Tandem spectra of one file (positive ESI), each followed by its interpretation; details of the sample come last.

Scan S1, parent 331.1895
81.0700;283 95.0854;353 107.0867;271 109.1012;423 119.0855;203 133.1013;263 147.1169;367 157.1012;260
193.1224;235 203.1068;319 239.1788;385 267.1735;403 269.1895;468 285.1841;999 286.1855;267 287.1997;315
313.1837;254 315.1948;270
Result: Composition C20H27O4+; not identified further. Retention time: 237 s.
Peak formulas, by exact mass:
  81.0700 C6H9+
  95.0854 C7H11+
  109.1012 C8H13+
  119.0855 C9H11+
  133.1013 C10H13+
  147.1169 C11H15+
  157.1012 C12H13+
  193.1224 C12H17O2+
  203.1068 C13H15O2+
  239.1788 C18H23+ (loss of C2H4O4)
  267.1735 C19H23O+ (loss of CH2O2 + H2O)
  269.1895 C19H25O+ (loss of CH2O3)
  285.1841 C19H25O2+ (loss of CH2O2)
  287.1997 C19H27O2+ (loss of CO2)

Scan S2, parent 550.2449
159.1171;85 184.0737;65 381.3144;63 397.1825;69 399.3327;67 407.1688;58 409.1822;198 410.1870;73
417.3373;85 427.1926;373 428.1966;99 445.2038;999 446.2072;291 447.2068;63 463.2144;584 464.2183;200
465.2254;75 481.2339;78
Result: Unknown. Retention time: 242 s.

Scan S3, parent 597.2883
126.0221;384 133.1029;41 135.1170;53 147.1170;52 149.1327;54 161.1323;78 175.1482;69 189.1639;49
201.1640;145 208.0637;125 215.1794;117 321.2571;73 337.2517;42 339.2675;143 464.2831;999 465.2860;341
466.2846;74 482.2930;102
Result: Taurochenodeoxycholic acid 3-sulfate, CC(CCC(=O)NCCS(=O)(=O)O)C1CCC2C3C(O)CC4CC(OS(=O)(=O)O)CCC4(C)C3CCC12C or a close isomer (C26H45NO9S2, [M+NH4]+). Retention time: 244 s.
Possible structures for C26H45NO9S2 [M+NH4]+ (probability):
  Taurochenodeoxycholic acid 3-sulfate, CC(CCC(=O)NCCS(=O)(=O)O)C1CCC2C3C(O)CC4CC(OS(=O)(=O)O)CCC4(C)C3CCC12C, p=38%
  Taurochenodeoxycholic acid 7-sulfate, CC(CCC(=O)NCCS(=O)(=O)O)C1CCC2C3C(OS(=O)(=O)O)CC4CC(O)CCC4(C)C3CCC12C, p=12%
  taurodeoxycholic acid 3-sulfate, CC(CCC(=O)NCCS(=O)(=O)O)C1CCC2C3CCC4CC(OS(=O)(=O)O)CCC4(C)C3CC(O)C12C, p=9%
  other, p=41%
Peak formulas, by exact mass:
  126.0221 C2H8NO3S+
  135.1170 C10H15+
  147.1170 C11H15+
  149.1327 C11H17+
  161.1323 C12H17+
  175.1482 C13H19+
  189.1639 C14H21+
  201.1640 C15H21+
  208.0637 C7H14NO4S+
  215.1794 C16H23+
  339.2675 C24H35O+
  464.2831 C22H42NO9+
  466.2846 C22H44NO7S+

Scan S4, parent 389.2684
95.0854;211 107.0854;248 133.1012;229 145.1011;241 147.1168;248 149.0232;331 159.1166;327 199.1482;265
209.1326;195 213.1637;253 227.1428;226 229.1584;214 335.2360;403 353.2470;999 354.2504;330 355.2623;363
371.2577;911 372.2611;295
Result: Composition C24H37O4+; not identified further. Possibly formed in the source. Retention time: 245 s.
Peak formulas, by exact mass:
  95.0854 C7H11+
  107.0854 C8H11+
  133.1012 C10H13+
  145.1011 C11H13+
  147.1168 C11H15+
  149.0232 C8H5O3+
  159.1166 C12H15+
  199.1482 C15H19+
  209.1326 C16H17+
  213.1637 C16H21+
  227.1428 C16H19O+
  229.1584 C16H21O+
  335.2360 C24H31O+ (loss of 3 H2O)
  353.2470 C24H33O2+ (loss of 2 H2O)
  371.2577 C24H35O3+ (loss of H2O)

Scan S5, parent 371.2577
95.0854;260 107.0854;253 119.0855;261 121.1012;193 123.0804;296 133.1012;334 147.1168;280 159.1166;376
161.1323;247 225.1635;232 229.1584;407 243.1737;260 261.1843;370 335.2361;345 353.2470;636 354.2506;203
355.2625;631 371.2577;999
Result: Composition C24H35O3+; not identified further. Possibly formed in the source. Retention time: 246 s.
Peak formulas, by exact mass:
  95.0854 C7H11+
  107.0854 C8H11+
  119.0855 C9H11+
  121.1012 C9H13+
  123.0804 C8H11O+
  133.1012 C10H13+
  147.1168 C11H15+
  159.1166 C12H15+
  161.1323 C12H17+
  225.1635 C17H21+
  229.1584 C16H21O+
  243.1737 C17H23O+
  261.1843 C17H25O2+
  335.2361 C24H31O+ (loss of 2 H2O)
  353.2470 C24H33O2+ (loss of H2O)
  371.2577 C24H35O3+ precursor

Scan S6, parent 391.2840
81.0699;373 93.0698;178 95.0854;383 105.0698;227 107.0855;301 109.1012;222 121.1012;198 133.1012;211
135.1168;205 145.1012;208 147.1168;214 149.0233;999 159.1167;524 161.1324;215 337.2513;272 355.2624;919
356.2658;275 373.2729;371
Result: Composition C24H39O4+; not identified further. Retention time: 256 s.
Peak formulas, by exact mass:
  81.0699 C6H9+
  93.0698 C7H9+
  95.0854 C7H11+
  105.0698 C8H9+
  107.0855 C8H11+
  109.1012 C8H13+
  121.1012 C9H13+
  133.1012 C10H13+
  135.1168 C10H15+
  145.1012 C11H13+
  147.1168 C11H15+
  149.0233 C8H5O3+
  159.1167 C12H15+
  161.1324 C12H17+
  337.2513 C24H33O+ (loss of 3 H2O)
  355.2624 C24H35O2+ (loss of 2 H2O)
  373.2729 C24H37O3+ (loss of H2O)

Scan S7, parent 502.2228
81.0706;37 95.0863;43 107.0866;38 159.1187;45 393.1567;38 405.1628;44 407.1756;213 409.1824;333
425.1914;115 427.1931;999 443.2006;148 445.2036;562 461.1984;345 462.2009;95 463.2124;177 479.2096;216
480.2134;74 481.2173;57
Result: No confident match or formula. Retention time: 258 s.

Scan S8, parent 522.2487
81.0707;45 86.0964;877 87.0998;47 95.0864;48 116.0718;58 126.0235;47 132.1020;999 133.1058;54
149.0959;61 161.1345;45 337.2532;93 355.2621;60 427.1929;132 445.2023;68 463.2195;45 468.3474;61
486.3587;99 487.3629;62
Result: Unknown. Retention time: 261 s.

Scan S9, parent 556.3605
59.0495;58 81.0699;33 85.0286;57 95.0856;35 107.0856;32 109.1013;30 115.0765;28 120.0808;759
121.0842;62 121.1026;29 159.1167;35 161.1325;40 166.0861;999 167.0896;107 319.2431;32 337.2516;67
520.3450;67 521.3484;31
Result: Phe-CA, CC(CCC(=O)NC(Cc1ccccc1)C(=O)O)C1CCC2C3C(O)CC4CC(O)CCC4(C)C3CC(O)C12C or a close isomer (C33H49NO6, [M+H]+). Class: Steroids and steroid derivatives. Retention time: 267 s.
Peak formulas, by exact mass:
  59.0495 C3H7O+
  85.0286 C4H5O2+
  120.0808 C8H10N+
  161.1325 C12H17+
  166.0861 C9H12NO2+
  337.2516 C24H33O+
  520.3450 C33H46NO4+ (loss of 2 H2O)

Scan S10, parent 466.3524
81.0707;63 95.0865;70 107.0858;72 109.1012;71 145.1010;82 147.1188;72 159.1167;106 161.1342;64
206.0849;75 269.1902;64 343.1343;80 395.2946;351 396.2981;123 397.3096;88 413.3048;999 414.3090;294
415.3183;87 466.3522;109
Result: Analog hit: ChenoDeoxyCholic acid | CC(CCC(=O)O)C1CCC2C3C(O)CC4CC(O)CCC4(C)C3CCC12C | [M+NH4]+ | delta +56.0262 | +C3H4O. Formula C27H44O5, [M+NH4]+. Treat the relationship as a lead only. Retention time: 268 s.
Peak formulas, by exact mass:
  81.0707 C6H9+
  95.0865 C7H11+
  107.0858 C8H11+
  109.1012 C8H13+
  145.1010 C11H13+
  159.1167 C12H15+
  395.2946 C27H39O2+ (loss of H9NO3)
  413.3048 C27H41O3+ (loss of 2 H2O + NH3)
  466.3522 C27H48NO5+ precursor

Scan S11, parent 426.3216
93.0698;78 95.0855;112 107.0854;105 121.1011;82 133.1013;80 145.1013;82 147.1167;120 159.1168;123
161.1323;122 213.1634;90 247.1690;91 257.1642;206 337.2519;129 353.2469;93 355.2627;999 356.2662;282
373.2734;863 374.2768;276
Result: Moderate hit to cholic acid, CC(CCC(=O)O)C1CCC2C3C(O)CC4CC(O)CCC4(C)C3CC(O)C12C; C24H40O5 as [M+NH4]+. The formula is firmer than the structure. Retention time: 269 s.
Peak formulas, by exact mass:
  93.0698 C7H9+
  95.0855 C7H11+
  107.0854 C8H11+
  121.1011 C9H13+
  133.1013 C10H13+
  145.1013 C11H13+
  147.1167 C11H15+
  159.1168 C12H15+
  161.1323 C12H17+
  213.1634 C16H21+
  337.2519 C24H33O+ (loss of H11NO4)
  355.2627 C24H35O2+ (loss of H9NO3)
  373.2734 C24H37O3+ (loss of 2 H2O + NH3)

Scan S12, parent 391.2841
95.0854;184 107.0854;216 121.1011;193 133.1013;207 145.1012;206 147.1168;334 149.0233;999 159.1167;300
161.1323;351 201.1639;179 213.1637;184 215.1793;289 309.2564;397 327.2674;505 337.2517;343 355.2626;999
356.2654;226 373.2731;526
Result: Composition C24H39O4+; not identified further. Retention time: 277 s.
Peak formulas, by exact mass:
  95.0854 C7H11+
  107.0854 C8H11+
  121.1011 C9H13+
  133.1013 C10H13+
  145.1012 C11H13+
  147.1168 C11H15+
  149.0233 C8H5O3+
  159.1167 C12H15+
  161.1323 C12H17+
  201.1639 C15H21+
  213.1637 C16H21+
  215.1793 C16H23+
  309.2564 C23H33+ (loss of CH6O4)
  327.2674 C23H35O+ (loss of CH2O2 + H2O)
  337.2517 C24H33O+ (loss of 3 H2O)
  355.2626 C24H35O2+ (loss of 2 H2O)
  373.2731 C24H37O3+ (loss of H2O)

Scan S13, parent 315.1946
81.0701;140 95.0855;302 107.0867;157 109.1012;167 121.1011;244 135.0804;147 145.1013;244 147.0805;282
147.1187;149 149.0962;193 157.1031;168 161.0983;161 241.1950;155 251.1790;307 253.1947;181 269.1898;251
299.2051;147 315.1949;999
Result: Composition C20H27O3+; not identified further. Retention time: 279 s.
Peak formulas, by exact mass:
  81.0701 C6H9+
  95.0855 C7H11+
  109.1012 C8H13+
  121.1011 C9H13+
  135.0804 C9H11O+
  145.1013 C11H13+
  147.0805 C10H11O+
  149.0962 C10H13O+
  241.1950 C18H25+ (loss of C2H2O3)
  251.1790 C19H23+ (loss of CH2O2 + H2O)
  253.1947 C19H25+ (loss of CH2O3)
  269.1898 C19H25O+ (loss of CH2O2)
  315.1949 C20H27O3+ precursor

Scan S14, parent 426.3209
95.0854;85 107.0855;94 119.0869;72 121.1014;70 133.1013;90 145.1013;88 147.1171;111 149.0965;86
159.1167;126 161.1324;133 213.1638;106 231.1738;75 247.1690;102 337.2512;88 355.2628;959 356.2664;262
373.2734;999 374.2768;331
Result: cholic acid, CC(CCC(=O)O)C1CCC2C3C(O)CC4CC(O)CCC4(C)C3CC(O)C12C or a close isomer (C24H40O5, [M+NH4]+). Class: Steroids and steroid derivatives. Retention time: 280 s.
Possible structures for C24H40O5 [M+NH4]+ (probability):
  cholic acid, CC(CCC(=O)O)C1CCC2C3C(O)CC4CC(O)CCC4(C)C3CC(O)C12C, p=45%
  Muricholic acid, CC(CCC(=O)O)C1CCC2C3C(O)C(O)C4CC(O)CCC4(C)C3CCC12C, p=10%
  CC(CCC(=O)O)C1C(O)CC2C3C(O)CC4CCCCC4(C)C3CC(O)C21C, p=7%
  CC(CCC(=O)O)C1CC(O)C2C3CCC4CC(O)CCC4(C)C3C(O)CC12C, p=5%
  1,3,12-Trihydroxycholan-24-oic acid, CC(CCC(=O)O)C1CCC2C3CCC4CC(O)CC(O)C4(C)C3CC(O)C12C, p=4%
  other, p=29%
Peak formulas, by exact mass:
  95.0854 C7H11+
  107.0855 C8H11+
  121.1014 C9H13+
  133.1013 C10H13+
  145.1013 C11H13+
  147.1171 C11H15+
  149.0965 C10H13O+
  159.1167 C12H15+
  161.1324 C12H17+
  213.1638 C16H21+
  231.1738 C16H23O+
  337.2512 C24H33O+ (loss of H11NO4)
  355.2628 C24H35O2+ (loss of H9NO3)
  373.2734 C24H37O3+ (loss of 2 H2O + NH3)

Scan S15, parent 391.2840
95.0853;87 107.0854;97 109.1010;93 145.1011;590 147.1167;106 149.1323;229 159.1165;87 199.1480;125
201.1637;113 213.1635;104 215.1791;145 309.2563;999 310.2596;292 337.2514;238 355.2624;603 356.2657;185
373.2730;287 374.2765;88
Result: Level 2: 12-Ketolithocholic acid | C24H38O4 | [M+H]+ | CC(CCC(=O)O)C1CCC2C3CCC4CC(O)CCC4(C)C3CC(=O)C12C Regioisomers cannot be ruled out by MS2. Retention time: 288 s.
Peak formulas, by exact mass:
  95.0853 C7H11+
  107.0854 C8H11+
  109.1010 C8H13+
  145.1011 C11H13+
  147.1167 C11H15+
  149.1323 C11H17+
  159.1165 C12H15+
  199.1480 C15H19+
  201.1637 C15H21+
  213.1635 C16H21+
  215.1791 C16H23+
  309.2563 C23H33+ (loss of CH6O4)
  337.2514 C24H33O+ (loss of 3 H2O)
  355.2624 C24H35O2+ (loss of 2 H2O)
  373.2730 C24H37O3+ (loss of H2O)

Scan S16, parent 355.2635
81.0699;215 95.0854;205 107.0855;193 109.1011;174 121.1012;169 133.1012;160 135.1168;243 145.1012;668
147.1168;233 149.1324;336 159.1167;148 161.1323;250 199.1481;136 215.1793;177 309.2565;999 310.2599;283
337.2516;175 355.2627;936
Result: Composition C24H35O2+; not identified further. Class: Steroids and steroid derivatives. Possibly formed in the source. Retention time: 291 s.
Peak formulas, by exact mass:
  81.0699 C6H9+
  95.0854 C7H11+
  107.0855 C8H11+
  109.1011 C8H13+
  121.1012 C9H13+
  133.1012 C10H13+
  135.1168 C10H15+
  145.1012 C11H13+
  147.1168 C11H15+
  149.1324 C11H17+
  159.1167 C12H15+
  161.1323 C12H17+
  199.1481 C15H19+
  215.1793 C16H23+
  309.2565 C23H33+ (loss of CH2O2)
  337.2516 C24H33O+ (loss of H2O)
  355.2627 C24H35O2+ precursor

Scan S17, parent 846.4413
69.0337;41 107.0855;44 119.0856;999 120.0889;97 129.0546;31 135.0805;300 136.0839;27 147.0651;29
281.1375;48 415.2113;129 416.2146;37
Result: No annotation. Retention time: 295 s.

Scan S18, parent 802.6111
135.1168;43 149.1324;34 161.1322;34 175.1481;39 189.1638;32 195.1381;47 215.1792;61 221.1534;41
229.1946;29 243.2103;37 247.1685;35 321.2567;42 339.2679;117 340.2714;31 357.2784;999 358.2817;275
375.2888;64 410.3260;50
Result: No annotation. Retention time: 301 s.

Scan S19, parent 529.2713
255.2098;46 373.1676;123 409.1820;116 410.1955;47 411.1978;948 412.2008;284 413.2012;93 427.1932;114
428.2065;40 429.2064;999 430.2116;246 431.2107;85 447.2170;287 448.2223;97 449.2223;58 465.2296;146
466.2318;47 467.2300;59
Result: Unknown. Retention time: 301 s.

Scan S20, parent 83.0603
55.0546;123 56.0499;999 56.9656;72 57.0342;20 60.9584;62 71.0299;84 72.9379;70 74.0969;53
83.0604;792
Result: C4H7N2+; most likely C4H6N2 as [M+H]+. No structure assigned. Retention time: 302 s.
Possible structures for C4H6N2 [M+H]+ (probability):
  Fomepizole, Cc1cn[nH]c1, p=48%
  4-methylimidazole, Cc1cnc[nH]1, p=6%
  other, p=46%
Peak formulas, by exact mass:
  56.0499 C3H6N+ (loss of HCN)
  83.0604 C4H7N2+ precursor

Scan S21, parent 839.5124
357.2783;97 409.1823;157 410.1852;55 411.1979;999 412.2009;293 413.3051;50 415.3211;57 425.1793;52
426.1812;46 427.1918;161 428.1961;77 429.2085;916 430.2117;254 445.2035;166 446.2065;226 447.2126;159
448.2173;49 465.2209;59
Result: No annotation. Retention time: 302 s.

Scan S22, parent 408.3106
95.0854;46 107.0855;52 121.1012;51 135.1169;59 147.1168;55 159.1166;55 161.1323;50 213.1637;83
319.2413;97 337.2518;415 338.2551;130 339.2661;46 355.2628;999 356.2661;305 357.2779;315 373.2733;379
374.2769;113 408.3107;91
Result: Composition C24H42NO4+; not identified further. Retention time: 303 s.
Peak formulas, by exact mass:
  95.0854 C7H11+
  107.0855 C8H11+
  121.1012 C9H13+
  135.1169 C10H15+
  147.1168 C11H15+
  159.1166 C12H15+
  161.1323 C12H17+
  213.1637 C16H21+
  319.2413 C24H31+ (loss of H11NO4)
  337.2518 C24H33O+ (loss of H9NO3)
  355.2628 C24H35O2+ (loss of 2 H2O + NH3)
  373.2733 C24H37O3+ (loss of H2O + NH3)
  408.3107 C24H42NO4+ precursor

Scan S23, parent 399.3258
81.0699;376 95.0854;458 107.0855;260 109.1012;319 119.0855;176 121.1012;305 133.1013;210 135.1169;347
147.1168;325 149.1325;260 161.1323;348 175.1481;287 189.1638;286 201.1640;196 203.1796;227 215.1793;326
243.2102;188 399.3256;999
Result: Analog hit: ChenoDeoxyCholic acid | CC(CCC(=O)O)C1CCC2C3C(O)CC4CC(O)CCC4(C)C3CCC12C | [M+H-2H2O]+ | delta +42.0470 | +C3H6. That gives C27H43O2+. Retention time: 305 s.
Peak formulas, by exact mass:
  81.0699 C6H9+
  95.0854 C7H11+
  107.0855 C8H11+
  109.1012 C8H13+
  119.0855 C9H11+
  121.1012 C9H13+
  133.1013 C10H13+
  135.1169 C10H15+
  147.1168 C11H15+
  149.1325 C11H17+
  161.1323 C12H17+
  175.1481 C13H19+
  189.1638 C14H21+
  201.1640 C15H21+
  203.1796 C15H23+
  215.1793 C16H23+
  243.2102 C18H27+
  399.3256 C27H43O2+ precursor

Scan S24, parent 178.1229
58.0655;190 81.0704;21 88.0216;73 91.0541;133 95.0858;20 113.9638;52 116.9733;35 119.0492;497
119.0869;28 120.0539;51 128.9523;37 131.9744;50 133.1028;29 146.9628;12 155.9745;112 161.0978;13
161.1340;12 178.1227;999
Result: Composition C11H16NO+; not identified further. Retention time: 307 s.
Possible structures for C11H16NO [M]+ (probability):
  (2-formylphenyl)methyl-trimethylazanium, C[N+](C)(C)Cc1ccccc1C=O, p=14%
  trimethyl(phenacyl)azanium, C[N+](C)(C)CC(=O)c1ccccc1, p=14%
  (3-formylphenyl)methyl-trimethylazanium, C[N+](C)(C)Cc1cccc(C=O)c1, p=11%
  (4-formylphenyl)methyl-trimethylazanium, C[N+](C)(C)Cc1ccc(C=O)cc1, p=7%
  other, p=54%
Peak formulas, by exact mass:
  58.0655 C3H8N+
  81.0704 C6H9+ (loss of C5H7NO)
  91.0541 C7H7+ (loss of C4H9NO)
  95.0858 C7H11+ (loss of C4H5NO)
  119.0492 C8H7O+ (loss of C3H9N)
  178.1227 C11H16NO+ precursor

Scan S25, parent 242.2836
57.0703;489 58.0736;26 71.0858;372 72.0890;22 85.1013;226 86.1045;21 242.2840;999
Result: Composition C16H36N+; not identified further. Retention time: 309 s.
Peak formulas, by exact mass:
  57.0703 C4H9+
  71.0858 C5H11+
  85.1013 C6H13+
  242.2840 C16H36N+ precursor

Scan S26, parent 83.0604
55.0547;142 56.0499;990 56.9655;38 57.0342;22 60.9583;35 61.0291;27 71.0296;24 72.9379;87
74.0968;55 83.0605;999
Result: C4H7N2+; most likely C4H6N2 as [M+H]+. No structure assigned. Retention time: 314 s.
Possible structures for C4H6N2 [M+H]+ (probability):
  Fomepizole, Cc1cn[nH]c1, p=48%
  4-methylimidazole, Cc1cnc[nH]1, p=6%
  other, p=46%
Peak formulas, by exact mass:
  56.0499 C3H6N+ (loss of HCN)
  83.0605 C4H7N2+ precursor

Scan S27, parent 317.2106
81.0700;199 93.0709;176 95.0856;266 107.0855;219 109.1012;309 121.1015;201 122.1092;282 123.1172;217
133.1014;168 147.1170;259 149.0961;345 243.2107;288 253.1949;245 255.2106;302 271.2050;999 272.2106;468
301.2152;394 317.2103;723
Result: Composition C20H29O3+; not identified further. Retention time: 316 s.
Possible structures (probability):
  Gibberellin A12 aldehyde, C=C1CC23CC1CCC2C1(C)CCCC(C)(C(=O)O)C1C3C=O as [M+H]+, p=25%
  C=CC1(C)CCC2=C(CCC3C(C)(C(=O)O)CCCC23C)C1=O as [M+H]+, p=10%
  CC(C)C1(O)C=C2C(=O)CC3C(C)(C(=O)O)CCCC3(C)C2CC1 as [M+H-H2O]+, p=7%
  7-oxo-13-epi-pimara-8,15-dien-18-oic acid, C=CC1(C)CCC2=C(C1)C(=O)CC1C(C)(C(=O)O)CCCC21C as [M+H]+, p=7%
  C=C1C(=O)C23CCC4C(C)(C(=O)O)CCCC4(C)C2CCC1C3 as [M+H]+, p=7%
  other, p=44%
Peak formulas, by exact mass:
  81.0700 C6H9+
  93.0709 C7H9+
  95.0856 C7H11+
  107.0855 C8H11+
  109.1012 C8H13+
  121.1015 C9H13+
  123.1172 C9H15+
  133.1014 C10H13+
  147.1170 C11H15+
  149.0961 C10H13O+
  243.2107 C18H27+ (loss of C2H2O3)
  253.1949 C19H25+ (loss of CH2O2 + H2O)
  255.2106 C19H27+ (loss of CH2O3)
  271.2050 C19H27O+ (loss of CH2O2)
  317.2103 C20H29O3+ precursor

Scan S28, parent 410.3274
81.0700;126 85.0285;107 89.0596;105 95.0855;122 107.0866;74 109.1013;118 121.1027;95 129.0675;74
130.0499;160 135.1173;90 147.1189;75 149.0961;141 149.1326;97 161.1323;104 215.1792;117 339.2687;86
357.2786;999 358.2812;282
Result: Tentative: ChenoDeoxyCholic acid (C24H40O4, [M+NH4]+), CC(CCC(=O)O)C1CCC2C3C(O)CC4CC(O)CCC4(C)C3CCC12C, or a close isomer. The spectrum does not separate it from Deoxycholic acid (CC(CCC(=O)O)C1CCC2C3CCC4CC(O)CCC4(C)C3CC(O)C12C). Retention time: 317 s.
Peak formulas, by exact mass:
  81.0700 C6H9+
  95.0855 C7H11+
  107.0866 C8H11+
  109.1013 C8H13+
  135.1173 C10H15+
  149.1326 C11H17+
  161.1323 C12H17+
  215.1792 C16H23+
  339.2687 C24H35O+ (loss of H9NO3)
  357.2786 C24H37O2+ (loss of 2 H2O + NH3)

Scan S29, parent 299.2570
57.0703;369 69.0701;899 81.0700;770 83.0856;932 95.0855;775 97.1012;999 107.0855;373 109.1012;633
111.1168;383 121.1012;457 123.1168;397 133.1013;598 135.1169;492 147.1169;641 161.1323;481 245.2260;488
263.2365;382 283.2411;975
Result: Composition C18H35O3+; not identified further. Retention time: 322 s.
Peak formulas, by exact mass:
  57.0703 C4H9+
  69.0701 C5H9+
  81.0700 C6H9+
  83.0856 C6H11+
  95.0855 C7H11+
  97.1012 C7H13+
  107.0855 C8H11+
  109.1012 C8H13+
  111.1168 C8H15+
  121.1012 C9H13+
  123.1168 C9H15+
  133.1013 C10H13+
  135.1169 C10H15+
  147.1169 C11H15+
  161.1323 C12H17+
  245.2260 C18H29+ (loss of 3 H2O)
  263.2365 C18H31O+ (loss of 2 H2O)

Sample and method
Source: Mus musculus
MS platform: Q-Exactive
Preparation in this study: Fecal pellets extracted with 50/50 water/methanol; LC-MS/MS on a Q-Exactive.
Time: collection 8
Dose: 8 weeks
Extract: 50/50 water/methanol
Medium: high-fat diet
Genotype: LDLR knockout
Treatment: room air control
Cage: 3
Latitude and longitude as deposited: 32.84 N, 117.26 W
Material: feces
Setting: On counter
Dataset: Mouse Fecal Metabolites
